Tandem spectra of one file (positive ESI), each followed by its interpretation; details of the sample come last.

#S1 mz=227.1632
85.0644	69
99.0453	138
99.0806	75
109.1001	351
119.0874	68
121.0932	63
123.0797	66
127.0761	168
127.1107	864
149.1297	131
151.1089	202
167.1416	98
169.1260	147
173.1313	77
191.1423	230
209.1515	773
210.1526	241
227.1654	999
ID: The ion is C13H23O3+. RT = 2.9 min.
Peak assignments: 85.0644 C5H9O+ | 99.0453 C5H7O2+ | 99.0806 C6H11O+ | 109.1001 C8H13+ | 123.0797 C8H11O+ | 127.0761 C7H11O2+ | 127.1107 C8H15O+ | 167.1416 C11H19O+ (C2H4O2 lost) | 173.1313 C13H17+ (3 H2O lost) | 191.1423 C13H19O+ (2 H2O lost) | 209.1515 C13H21O2+ (H2O lost) | 227.1654 C13H23O3+ (precursor)

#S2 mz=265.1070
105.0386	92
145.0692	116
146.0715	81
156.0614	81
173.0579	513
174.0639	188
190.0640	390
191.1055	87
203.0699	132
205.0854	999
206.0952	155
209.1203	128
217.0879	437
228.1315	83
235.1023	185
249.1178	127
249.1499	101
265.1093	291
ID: The ion is C14H17O5+. RT = 3.1 min.
Peak assignments: 173.0579 C11H9O2+ (C3H8O3 lost) | 191.1055 C12H15O2+ (C2H2O3 lost) | 203.0699 C12H11O3+ (C2H6O2 lost) | 205.0854 C12H13O3+ (C2H4O2 lost) | 217.0879 C13H13O3+ (CH4O2 lost) | 265.1093 C14H17O5+ (precursor)
Ranked candidates for C14H16O5 [M+H]+: COC(=O)C=CC=Cc1cc(OC)c(O)c(OC)c1 0.13 | not listed 0.87

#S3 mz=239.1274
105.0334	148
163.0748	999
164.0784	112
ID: C13H19O4+; most likely C13H18O4 as [M+H]+. No structure assigned. Class: Benzene and substituted derivatives. RT = 3.9 min.
Peak assignments: 105.0334 C7H5O+ | 163.0748 C10H11O2+ (C3H8O2 lost)
Ranked candidates for C13H18O4 [M+H]+: 1-(2-hydroxypropoxy)propan-2-yl benzoate, CC(O)COCC(C)OC(=O)c1ccccc1 0.30 | 3-(3-hydroxypropoxy)propyl benzoate, O=C(OCCCOCCCO)c1ccccc1 0.12 | 2-(2-hydroxypropoxy)propyl benzoate, CC(O)COC(C)COC(=O)c1ccccc1 0.06 | 1-(1-hydroxypropan-2-yloxy)propan-2-yl benzoate, CC(CO)OCC(C)OC(=O)c1ccccc1 0.06 | 2-(1-hydroxypropan-2-yloxy)propyl benzoate, CC(CO)OC(C)COC(=O)c1ccccc1 0.03 | not listed 0.43

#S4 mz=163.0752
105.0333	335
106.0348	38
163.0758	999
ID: The ion is C10H11O2+. RT = 6.0 min.
Peak assignments: 105.0333 C7H5O+ (C3H6O lost) | 163.0758 C10H11O2+ (precursor)
Ranked candidates: Allyl benzoate, C=CCOC(=O)c1ccccc1 as [M+H]+ 0.38 | Benzoylacetone, CC(=O)CC(=O)c1ccccc1 as [M+H]+ 0.11 | 3-hydroxypropyl benzoate, O=C(OCCCO)c1ccccc1 as [M+H-H2O]+ 0.06 | not listed 0.45

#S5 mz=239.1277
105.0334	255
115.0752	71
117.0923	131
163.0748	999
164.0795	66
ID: C13H19O4+; most likely C13H18O4 as [M+H]+. No structure assigned. Class: Benzene and substituted derivatives. RT = 4.3 min.
Peak assignments: 105.0334 C7H5O+ | 115.0752 C6H11O2+ | 117.0923 C6H13O2+ | 163.0748 C10H11O2+ (C3H8O2 lost)
Ranked candidates for C13H18O4 [M+H]+: 1-(2-hydroxypropoxy)propan-2-yl benzoate, CC(O)COCC(C)OC(=O)c1ccccc1 0.30 | 3-(3-hydroxypropoxy)propyl benzoate, O=C(OCCCOCCCO)c1ccccc1 0.12 | 2-(2-hydroxypropoxy)propyl benzoate, CC(O)COC(C)COC(=O)c1ccccc1 0.06 | 1-(1-hydroxypropan-2-yloxy)propan-2-yl benzoate, CC(CO)OCC(C)OC(=O)c1ccccc1 0.06 | 2-(1-hydroxypropan-2-yloxy)propyl benzoate, CC(CO)OC(C)COC(=O)c1ccccc1 0.03 | not listed 0.43

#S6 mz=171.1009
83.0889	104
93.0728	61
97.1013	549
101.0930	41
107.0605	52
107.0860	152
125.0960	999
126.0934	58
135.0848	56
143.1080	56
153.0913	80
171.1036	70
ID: The ion is C9H15O3+. RT = 3.1 min.
Peak assignments: 97.1013 C7H13+ (C2H2O3 lost) | 107.0860 C8H11+ (CH2O2 + H2O lost) | 125.0960 C8H13O+ (CH2O2 lost) | 143.1080 C8H15O2+ (CO lost) | 153.0913 C9H13O2+ (H2O lost) | 171.1036 C9H15O3+ (precursor)

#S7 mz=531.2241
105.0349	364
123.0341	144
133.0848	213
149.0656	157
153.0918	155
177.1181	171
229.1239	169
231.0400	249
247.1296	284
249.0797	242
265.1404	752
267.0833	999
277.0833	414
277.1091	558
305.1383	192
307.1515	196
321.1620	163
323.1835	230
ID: Not annotated. RT = 3.5 min

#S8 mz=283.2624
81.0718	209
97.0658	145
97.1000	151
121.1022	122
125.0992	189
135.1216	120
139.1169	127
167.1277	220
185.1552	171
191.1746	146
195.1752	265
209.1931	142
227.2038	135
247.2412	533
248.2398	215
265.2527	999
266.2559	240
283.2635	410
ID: The ion is C18H35O2+. RT = 7.8 min.
Peak assignments: 97.0658 C6H9O+ | 97.1000 C7H13+ | 121.1022 C9H13+ | 185.1552 C11H21O2+ (C7H14 lost) | 195.1752 C13H23O+ (C5H12O lost) | 247.2412 C18H31+ (2 H2O lost) | 265.2527 C18H33O+ (H2O lost) | 283.2635 C18H35O2+ (precursor)
Ranked candidates for C18H34O2 [M+H]+: 5-tetradecyloxolan-2-one, CCCCCCCCCCCCCCC1CCC(=O)O1 0.10 | not listed 0.90

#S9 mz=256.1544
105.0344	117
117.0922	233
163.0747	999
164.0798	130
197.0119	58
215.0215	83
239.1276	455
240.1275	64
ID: C13H22NO4+; most likely C13H18O4 as [M+NH4]+. No structure assigned. Class: Benzene and substituted derivatives. RT = 4.1 min.
Peak assignments: 105.0344 C7H5O+ | 117.0922 C6H13O2+ | 163.0747 C10H11O2+ (C3H11NO2 lost) | 239.1276 C13H19O4+ (NH3 lost)

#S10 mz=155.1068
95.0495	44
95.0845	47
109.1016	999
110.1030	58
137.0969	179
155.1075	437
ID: C9H15O2+; most likely C9H14O2 as [M+H]+. No structure assigned. RT = 4.3 min.
Peak assignments: 95.0495 C6H7O+ (C3H8O lost) | 95.0845 C7H11+ (C2H4O2 lost) | 109.1016 C8H13+ (CH2O2 lost) | 137.0969 C9H13O+ (H2O lost) | 155.1075 C9H15O2+ (precursor)
Ranked candidates for C9H14O2 [M+H]+: 2-nonen-4-olide, CCCCCC1C=CC(=O)O1 0.43 | 2-butan-2-yl-2,3-dihydropyran-6-one, CCC(C)C1CC=CC(=O)O1 0.05 | 2-butyl-3-methyl-2H-furan-5-one, CCCCC1OC(=O)C=C1C 0.03 | not listed 0.49

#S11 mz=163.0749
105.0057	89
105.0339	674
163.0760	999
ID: The ion is C10H11O2+. RT = 4.7 min.
Peak assignments: 105.0339 C7H5O+ (C3H6O lost) | 163.0760 C10H11O2+ (precursor)
Ranked candidates: Benzoylacetone, CC(=O)CC(=O)c1ccccc1 as [M+H]+ 0.16 | Allyl benzoate, C=CCOC(=O)c1ccccc1 as [M+H]+ 0.16 | 3-hydroxypropyl benzoate, O=C(OCCCO)c1ccccc1 as [M+H-H2O]+ 0.05 | not listed 0.63

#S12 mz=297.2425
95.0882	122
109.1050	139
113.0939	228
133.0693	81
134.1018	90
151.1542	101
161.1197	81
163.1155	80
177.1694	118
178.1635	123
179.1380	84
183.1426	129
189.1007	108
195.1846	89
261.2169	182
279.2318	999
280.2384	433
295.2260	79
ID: The ion is C18H33O3+. RT = 4.9 min.
Peak assignments: 279.2318 C18H31O2+ (H2O lost)

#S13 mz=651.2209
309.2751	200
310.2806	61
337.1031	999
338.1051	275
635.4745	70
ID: The ion is C36H36NaO10+. RT = 7.7 min

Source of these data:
Source: Homo sapiens
Acquired on: maXis
Preparation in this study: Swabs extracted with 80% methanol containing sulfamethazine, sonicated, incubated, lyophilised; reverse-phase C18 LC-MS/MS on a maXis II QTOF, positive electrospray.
Clinical group: deceased
Method: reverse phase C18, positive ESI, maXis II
Treatment: decomposition of donor body outdoors
Material: skin swab
Extract: 80% methanol
Project: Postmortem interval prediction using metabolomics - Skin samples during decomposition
